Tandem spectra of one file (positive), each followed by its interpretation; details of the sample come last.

MsmsSpectrum(title="S1", precursor_charge="1+", prec_mz=337.0649, mz=np.array([70.0654,110.0713,112.0874,116.0704,136.0755,140.0830,141.0410,152.0096,158.0930,169.0363,170.0386,175.1194,279.1335,321.1564]), abundance=np.array([0.05,0.09,0.06,0.04,0.08,0.04,0.11,0.08,0.04,1.00,0.05,0.19,0.04,0.08]), label=["","","","","","","C4H5N4O2+","","","C5H5N4O3+","","","",""])
Annotation: Ion formula C10H9N8O6+; adduct and structure open. Estimated probability 0.96. Elutes at 0.4 min.

MsmsSpectrum(title="S2", precursor_charge="1+", prec_mz=136.0762, mz=np.array([65.0404,77.0403,91.0547,92.0576,93.0447,94.0425,107.0496,108.0516,110.0369,117.0583,118.0656,119.0375,121.0406,136.0777]), abundance=np.array([0.06,0.07,1.00,0.05,0.20,0.05,0.48,0.04,0.07,0.04,0.05,0.07,0.10,0.03]), label=["","","C7H7+","","","","C7H7O+","","","","C8H8N+","","","C8H10NO+ precursor"])
Annotation: Ion formula C8H10NO+; adduct and structure open. Possibly formed in the source. Estimated probability 1.00. Elutes at 0.4 min.

MsmsSpectrum(title="S3", precursor_charge="1+", prec_mz=167.0569, mz=np.array([84.9599,96.0556,103.0552,120.0822,124.0510,125.0545,150.0295,151.0353,167.0562]), abundance=np.array([0.07,0.06,0.03,0.04,1.00,0.07,0.20,0.04,0.18]), label=["","C4H6N3+","","","C5H6N3O+","","C6H4N3O2+","","C6H7N4O2+ precursor"])
Annotation: Likely formula C6H6N4O2 ([M+H]+, ion C6H7N4O2+). Class: Imidazopyrimidines. Estimated probability 0.98. Elutes at 0.6 min.
Possible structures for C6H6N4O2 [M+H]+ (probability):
- 7-methylxanthine, Cn1cnc2nc(O)nc(O)c21 0.48
- 3-Methylxanthine, Cn1c(=O)[nH]c(=O)c2[nH]cnc21 0.07
- 9-Methylxanthine, Cn1cnc2c(=O)[nH]c(=O)[nH]c21 0.04
- something else 0.41

MsmsSpectrum(title="S4", precursor_charge="1+", prec_mz=232.1554, mz=np.array([84.0804,85.0291,110.0755,144.1030,170.9977,173.0828,232.1591]), abundance=np.array([0.04,1.00,0.10,0.12,0.04,0.05,0.06]), label=["C5H10N+","C4H5O2+","","C7H14NO2+","","",""])
Annotation: acylcarnitine; CAR 4:0; C11H21NO4; [M+H]+. Elutes at 1.0 min.

MsmsSpectrum(title="S5", precursor_charge="1+", prec_mz=247.1449, mz=np.array([91.0541,107.0505,118.0652,119.0697,142.0657,143.0729,144.0816,145.0838,146.0607,147.0644,170.0613,177.1065,188.0716,189.0740]), abundance=np.array([0.04,0.03,0.42,0.05,0.08,0.08,0.24,0.06,1.00,0.07,0.12,0.03,0.40,0.04]), label=["","","C8H8N+","","C10H8N+","","C10H10N+","","C9H8NO+","","C11H8NO+","","C11H10NO2+",""])
Annotation: Ion formula C14H19N2O2+; adduct and structure open. Estimated probability 1.00. Elutes at 2.0 min.

MsmsSpectrum(title="S6", precursor_charge="1+", prec_mz=295.1664, mz=np.array([91.0544,110.0717,119.0502,136.0759,137.0795]), abundance=np.array([0.16,0.16,0.16,1.00,0.06]), label=["C7H7+","","C8H7O+","C8H10NO+",""])
Annotation: [M+H]+ of C15H22N2O4: H-Tyr-Leu-OH, CC(C)CC(NC(=O)C(N)Cc1ccc(O)cc1)C(=O)O, or an isomer much like it. Estimated probability 0.94. Elutes at 2.6 min.
Possible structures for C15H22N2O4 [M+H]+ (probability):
- H-Tyr-Leu-OH, CC(C)CC(NC(=O)C(N)Cc1ccc(O)cc1)C(=O)O 0.40
- H-Tyr-Ile-OH, CCC(C)C(NC(=O)C(N)Cc1ccc(O)cc1)C(=O)O 0.09
- something else 0.51

MsmsSpectrum(title="S7", precursor_charge="1+", prec_mz=687.2980, mz=np.array([133.0612,136.0760,137.0794,231.0622,248.0885,249.1608,250.1628,251.1035,277.1553,278.1588,279.0984,411.1512,440.2193,687.2956]), abundance=np.array([0.15,1.00,0.09,0.08,0.23,0.76,0.12,0.15,0.40,0.09,0.27,0.22,0.06,0.07]), label=["C4H9N2O3+","C8H10NO+","","","C8H14N3O6+","C14H21N2O2+","","","C15H21N2O3+","","","C17H23N4O8+","C24H30N3O5+","C32H43N6O11+ precursor"])
Annotation: Likely formula C32H42N6O11 ([M+H]+, ion C32H43N6O11+). Estimated probability 0.96. Elutes at 2.9 min.
Possible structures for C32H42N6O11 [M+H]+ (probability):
- CC(C)CC(NC(=O)C(N)Cc1ccc(O)cc1)C(=O)NC(Cc1ccc(O)cc1)C(=O)NC(CC(=O)O)C(=O)NC(CC(N)=O)C(=O)O 0.30
- CCC(C)C(NC(=O)C(N)Cc1ccc(O)cc1)C(=O)NC(Cc1ccc(O)cc1)C(=O)NC(CC(=O)O)C(=O)NC(CC(N)=O)C(=O)O (in silico) 0.05
- something else 0.65

MsmsSpectrum(title="S8", precursor_charge="1+", prec_mz=496.2413, mz=np.array([70.0646,86.0960,110.0721,115.0505,129.1030,136.0769,157.0586,167.0456,174.0886,185.0548,202.0832,203.0880,295.1675,320.1259]), abundance=np.array([0.06,0.06,0.11,0.22,0.08,1.00,0.13,0.11,0.12,0.14,0.47,0.06,0.12,0.16]), label=["C4H8N+","C5H12N+","C5H8N3+","C4H7N2O2+","C6H13N2O+","C8H10NO+","","C7H7N2O3+","C6H12N3O3+","C5H7N5O3+•","C7H12N3O4+","","C15H23N2O4+","C15H18N3O5+"])
Annotation: Likely formula C22H33N5O8 ([M+H]+, ion C22H34N5O8+). Class: Polypeptides. Estimated probability 0.98. Elutes at 3.0 min.
Possible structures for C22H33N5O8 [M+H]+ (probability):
- CCC(C)C(NC(=O)C(Cc1ccc(O)cc1)NC(=O)C(CC(N)=O)NC(=O)C(N)CO)C(=O)O (in silico) 0.07
- CC(C)CC(NC(=O)C(Cc1ccc(O)cc1)NC(=O)C(CC(N)=O)NC(=O)C(N)CO)C(=O)O (in silico) 0.06
- something else 0.87

MsmsSpectrum(title="S9", precursor_charge="1+", prec_mz=458.2301, mz=np.array([70.0657,84.0834,86.0967,91.0556,110.0714,120.0815,129.1016,136.0762,137.0800,165.0548,182.0810,249.1615]), abundance=np.array([0.04,0.04,0.05,0.05,0.06,0.10,0.06,1.00,0.09,0.06,0.07,0.16]), label=["","","C5H12N+","","C5H8N3+","C8H10N+","","C8H10NO+","","C9H9O3+","C9H12NO3+","C14H21N2O2+"])
Annotation: Ion formula C24H32N3O6+; adduct and structure open. Class: Polypeptides. Estimated probability 1.00. Elutes at 3.2 min.

MsmsSpectrum(title="S10", precursor_charge="1+", prec_mz=558.2565, mz=np.array([120.0815,136.0763,166.0867,202.0874,219.1139,246.1249,247.1090,248.1127,264.1352,267.1343,274.1201,275.1059,292.1296,540.2458]), abundance=np.array([0.18,0.54,0.35,0.36,0.21,0.80,1.00,0.14,0.66,0.34,0.30,0.15,0.18,0.19]), label=["C8H10N+","C8H10NO+","C9H12NO2+","C12H12NO2+","C12H15N2O2+","C13H16N3O2+","C13H15N2O3+","","C13H18N3O3+","C13H19N2O4+","C14H16N3O3+","C17H13N3O+•","C14H18N3O4+","C27H34N5O7+"])
Annotation: Likely formula C27H35N5O8 ([M+H]+, ion C27H36N5O8+). Estimated probability 0.98. Elutes at 3.2 min.
Possible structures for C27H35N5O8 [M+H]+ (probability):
- CC(O)C(NC(=O)C(Cc1ccc(O)cc1)NC(=O)C(N)CCC(N)=O)C(=O)NC(Cc1ccccc1)C(=O)O (in silico) 0.23
- something else 0.77

MsmsSpectrum(title="S11", precursor_charge="1+", prec_mz=659.3041, mz=np.array([136.0763,157.0613,169.0984,174.0890,185.0561,202.0831,203.0869,249.1630,320.1246,323.1725,337.1518,365.1468,366.1490,394.2094]), abundance=np.array([0.34,0.08,0.07,0.08,0.05,1.00,0.10,0.13,0.10,0.06,0.05,0.42,0.10,0.06]), label=["C8H10NO+","C6H9N2O3+","C8H13N2O2+","","C7H9N2O4+","C7H12N3O4+","","","C15H18N3O5+","","","","",""])
Annotation: Likely formula C31H42N6O10 ([M+H]+, ion C31H43N6O10+). Estimated probability 0.94. Elutes at 3.2 min.
Possible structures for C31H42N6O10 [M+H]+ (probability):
- CC(C)CC(NC(=O)C(Cc1ccc(O)cc1)NC(=O)C(CC(N)=O)NC(=O)C(N)CO)C(=O)NC(Cc1ccc(O)cc1)C(=O)O (in silico) 0.11
- something else 0.89

MsmsSpectrum(title="S12", precursor_charge="1+", prec_mz=541.2295, mz=np.array([74.0587,120.0809,121.0852,136.0760,166.0858,247.1103,248.1130,249.1256,267.1348,268.1367,376.1512,377.1505,477.2153,539.3015]), abundance=np.array([0.17,1.00,0.09,0.97,0.32,0.36,0.08,0.15,0.27,0.08,0.09,0.08,0.11,0.24]), label=["","C8H10N+","","C8H10NO+","","C11H12FN6+","","C11H14FN6+","","","","","C24H26FN8O2+",""])
Annotation: Level 4: C26H27F3N8O2 | [M+H]+. Elutes at 3.6 min.

MsmsSpectrum(title="S13", precursor_charge="1+", prec_mz=361.2013, mz=np.array([93.0697,107.0859,121.0653,145.1018,147.0808,159.1167,163.1128,164.1138,239.1446,258.1611,299.1645,301.1830,343.1917,361.2003]), abundance=np.array([0.11,0.12,0.15,0.15,0.10,0.09,1.00,0.11,0.13,0.10,0.09,0.11,0.13,0.57]), label=["","","C8H9O+","C11H13+","C10H11O+","","C11H15O+","","C17H19O+","C17H22O2+•","C19H23O3+","","C21H27O4+","C21H29O5+ precursor"])
Annotation: [M+H]+ of C21H28O5. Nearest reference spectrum Cortisone, CC12CCC(=O)C=C1CCC1C2C(=O)CC2(C)C1CCC2(O)C(=O)CO; the fit is partial, so an isomer is as likely. (Lipids and lipid-like molecules / Steroids and steroid derivatives). Elutes at 4.3 min.

MsmsSpectrum(title="S14", precursor_charge="1+", prec_mz=431.2075, mz=np.array([105.0702,119.0862,133.0653,134.0684,135.0800,151.0778]), abundance=np.array([0.05,0.11,1.00,0.11,0.09,0.03]), label=["C8H9+","C9H11+","C9H9O+","","C9H11O+",""])
Annotation: Likely formula C24H30O7 ([M+H]+, ion C24H31O7+). Class: Benzene and substituted derivatives. Estimated probability 0.91. Elutes at 5.6 min.

MsmsSpectrum(title="S15", precursor_charge="1+", prec_mz=720.5911, mz=np.array([120.9665,164.0096,184.0743,185.0772,282.2818,310.3101,339.2893,441.2407,561.5259,681.4789,720.5853]), abundance=np.array([0.06,0.05,1.00,0.06,0.11,0.04,0.05,0.05,0.03,0.12,0.04]), label=["","","C5H15NO4P+","","","","C21H39O3+","","","","C40H83NO7P+ precursor"])
Annotation: Level 3: PC O-32:0 | C40H82NO7P | [M+H]+. Elutes at 8.2 min.

MsmsSpectrum(title="S16", precursor_charge="1+", prec_mz=780.5487, mz=np.array([86.0979,146.9823,184.0741,339.2944,385.2769,387.2904,575.5044,576.5060,597.4833,598.4886,599.4943,721.4781,722.4796,780.5504]), abundance=np.array([0.10,0.63,1.00,0.08,0.13,0.09,0.22,0.10,0.52,0.26,0.09,0.46,0.22,0.51]), label=["","C2H5NaO4P+","","","","","","","","","","C39H71NaO8P+","","C42H80NNaO8P+ precursor"])
Annotation: Ion formula C42H80NNaO8P+; adduct and structure open. Class: Glycerophospholipids. Estimated probability 0.97. Elutes at 9.4 min.

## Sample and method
Source: Homo sapiens
Mass spectrometer: maXis
Preparation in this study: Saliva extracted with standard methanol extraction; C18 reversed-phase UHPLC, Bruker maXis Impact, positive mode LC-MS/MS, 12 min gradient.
Run details: material: saliva; time: time point 1; treatment: before tooth brushing; method: Vials; extract: methanol
Data set: SEED - Saliva Metabolomics
Tags: SEED, Saliva
